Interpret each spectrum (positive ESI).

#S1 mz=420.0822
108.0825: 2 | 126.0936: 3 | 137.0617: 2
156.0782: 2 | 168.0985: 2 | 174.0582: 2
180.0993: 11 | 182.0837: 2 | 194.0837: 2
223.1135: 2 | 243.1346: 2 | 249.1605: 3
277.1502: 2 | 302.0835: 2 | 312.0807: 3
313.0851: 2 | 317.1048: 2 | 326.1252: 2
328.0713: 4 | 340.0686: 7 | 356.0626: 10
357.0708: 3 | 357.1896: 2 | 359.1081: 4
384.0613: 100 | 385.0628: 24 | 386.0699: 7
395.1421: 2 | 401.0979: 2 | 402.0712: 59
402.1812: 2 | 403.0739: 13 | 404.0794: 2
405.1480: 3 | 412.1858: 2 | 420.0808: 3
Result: Main product ions: 402.0712 C18H16ClF3NO4+, 384.0613 C18H14ClF3NO3+, 180.0993 C8H13F3N+. Formula only (level 4): C18H17ClF3NO5, [M+H]+. Retention time: 284 s.

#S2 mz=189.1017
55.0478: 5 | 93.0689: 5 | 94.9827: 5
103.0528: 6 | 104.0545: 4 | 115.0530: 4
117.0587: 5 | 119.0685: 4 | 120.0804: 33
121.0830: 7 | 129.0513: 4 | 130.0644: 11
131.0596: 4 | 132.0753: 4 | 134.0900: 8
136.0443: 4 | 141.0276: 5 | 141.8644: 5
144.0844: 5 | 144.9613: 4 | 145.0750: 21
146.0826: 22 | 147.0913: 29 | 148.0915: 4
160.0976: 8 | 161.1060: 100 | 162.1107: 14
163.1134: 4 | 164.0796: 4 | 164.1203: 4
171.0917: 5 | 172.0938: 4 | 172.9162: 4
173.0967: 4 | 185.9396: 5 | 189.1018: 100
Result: Assigned ions: 171.0917 C11H11N2+, 161.1060 C10H13N2+, 147.0913 C9H11N2+, 145.0750 C9H9N2+, 130.0644 C9H8N+, 120.0804 C8H10N+. C11H13N2O+; most likely C11H12N2O as [M+H]+. No structure assigned. Estimated probability 0.94. Retention time: 292 s.

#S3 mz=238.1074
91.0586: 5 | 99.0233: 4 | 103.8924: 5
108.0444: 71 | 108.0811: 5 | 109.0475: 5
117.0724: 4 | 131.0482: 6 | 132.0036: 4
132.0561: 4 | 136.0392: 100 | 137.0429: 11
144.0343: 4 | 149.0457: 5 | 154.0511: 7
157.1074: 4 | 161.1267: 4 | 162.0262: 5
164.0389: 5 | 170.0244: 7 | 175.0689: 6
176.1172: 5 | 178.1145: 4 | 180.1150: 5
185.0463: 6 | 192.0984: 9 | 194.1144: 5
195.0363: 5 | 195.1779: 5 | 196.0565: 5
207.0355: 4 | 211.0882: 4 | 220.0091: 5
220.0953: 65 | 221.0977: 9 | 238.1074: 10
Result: C12H16NO4+; most likely C12H15NO4 as [M+H]+. No structure assigned. Estimated probability 0.94. Retention time: 302 s.

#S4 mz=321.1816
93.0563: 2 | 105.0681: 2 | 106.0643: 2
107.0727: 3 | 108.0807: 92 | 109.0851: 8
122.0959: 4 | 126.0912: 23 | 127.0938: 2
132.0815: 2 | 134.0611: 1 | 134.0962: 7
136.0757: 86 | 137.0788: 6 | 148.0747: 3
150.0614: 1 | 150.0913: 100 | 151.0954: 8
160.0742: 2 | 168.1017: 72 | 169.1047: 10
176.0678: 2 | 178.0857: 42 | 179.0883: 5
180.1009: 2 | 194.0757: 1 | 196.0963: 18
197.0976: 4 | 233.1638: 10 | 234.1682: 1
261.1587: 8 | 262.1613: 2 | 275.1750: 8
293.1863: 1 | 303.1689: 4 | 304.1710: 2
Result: Assigned ions: 178.0857 C10H12NO2+, 168.1017 C9H14NO2+, 150.0913 C9H12NO+, 136.0757 C8H10NO+, 126.0912 C7H12NO+, 108.0807 C7H10N+. Ion formula C17H25N2O4+; adduct and structure open. Estimated probability 1.00. Retention time: 304 s.

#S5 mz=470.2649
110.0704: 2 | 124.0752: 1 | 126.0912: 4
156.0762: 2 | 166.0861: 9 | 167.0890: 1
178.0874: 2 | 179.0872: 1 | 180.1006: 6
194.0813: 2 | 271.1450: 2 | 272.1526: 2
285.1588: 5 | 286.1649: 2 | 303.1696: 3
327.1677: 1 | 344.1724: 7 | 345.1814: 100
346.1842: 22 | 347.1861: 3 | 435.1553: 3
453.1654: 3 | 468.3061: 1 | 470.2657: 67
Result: Ion formula C26H36N3O5+; adduct and structure open. Possibly formed in the source. Estimated probability 0.91. Retention time: 305 s.

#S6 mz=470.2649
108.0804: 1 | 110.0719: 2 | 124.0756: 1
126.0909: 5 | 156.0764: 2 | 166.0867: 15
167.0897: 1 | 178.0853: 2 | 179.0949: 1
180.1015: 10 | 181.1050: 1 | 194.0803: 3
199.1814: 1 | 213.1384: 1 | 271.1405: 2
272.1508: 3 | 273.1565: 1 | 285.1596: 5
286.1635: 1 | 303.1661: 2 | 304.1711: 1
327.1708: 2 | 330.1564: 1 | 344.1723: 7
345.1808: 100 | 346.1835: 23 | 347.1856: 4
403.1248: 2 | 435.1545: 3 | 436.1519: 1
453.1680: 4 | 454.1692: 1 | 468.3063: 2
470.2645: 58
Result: Ion formula C26H36N3O5+; adduct and structure open. Possibly formed in the source. Estimated probability 0.90. Retention time: 309 s.

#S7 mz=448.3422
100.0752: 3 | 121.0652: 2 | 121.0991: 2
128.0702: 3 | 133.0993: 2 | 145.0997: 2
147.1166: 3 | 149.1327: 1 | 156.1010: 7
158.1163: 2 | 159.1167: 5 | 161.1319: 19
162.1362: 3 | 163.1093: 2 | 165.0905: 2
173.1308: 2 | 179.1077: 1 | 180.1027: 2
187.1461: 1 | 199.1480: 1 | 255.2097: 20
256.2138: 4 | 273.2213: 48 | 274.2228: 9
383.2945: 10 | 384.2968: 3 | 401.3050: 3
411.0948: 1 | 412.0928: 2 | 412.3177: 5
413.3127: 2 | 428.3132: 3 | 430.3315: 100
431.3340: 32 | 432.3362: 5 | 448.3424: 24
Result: Assigned ions: 430.3315 C27H44NO3+, 273.2213 C19H29O+, 255.2097 C19H27+. Ion formula C27H46NO4+; adduct and structure open. Likely class: Steroids and steroid derivatives. Estimated probability 1.00. Retention time: 312 s.

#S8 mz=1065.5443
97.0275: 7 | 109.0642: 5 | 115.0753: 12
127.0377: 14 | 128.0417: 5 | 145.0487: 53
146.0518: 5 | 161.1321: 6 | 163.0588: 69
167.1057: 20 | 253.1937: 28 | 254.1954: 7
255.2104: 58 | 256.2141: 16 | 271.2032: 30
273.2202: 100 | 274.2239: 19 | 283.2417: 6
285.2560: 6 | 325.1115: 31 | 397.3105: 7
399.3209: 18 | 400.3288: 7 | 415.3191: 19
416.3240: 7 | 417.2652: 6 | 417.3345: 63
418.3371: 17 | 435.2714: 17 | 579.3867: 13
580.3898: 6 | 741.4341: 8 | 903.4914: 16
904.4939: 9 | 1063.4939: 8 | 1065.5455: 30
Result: Fragment formulas: 417.3345 C27H45O3+, 325.1115 C12H21O10+, 273.2202 C19H29O+, 255.2104 C19H27+, 163.0588 C6H11O5+, 145.0487 C6H9O4+. Ion formula C51H85O23+; adduct and structure open. Likely class: Steroids and steroid derivatives. Estimated probability 1.00. Retention time: 315 s.

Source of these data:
Organism or sample type: Homo sapiens
Instrument: maXis
Study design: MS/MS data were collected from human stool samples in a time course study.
Material: stool
Method: maXis instrument, MS/MS
Study: Human Stool Study from Human Stool
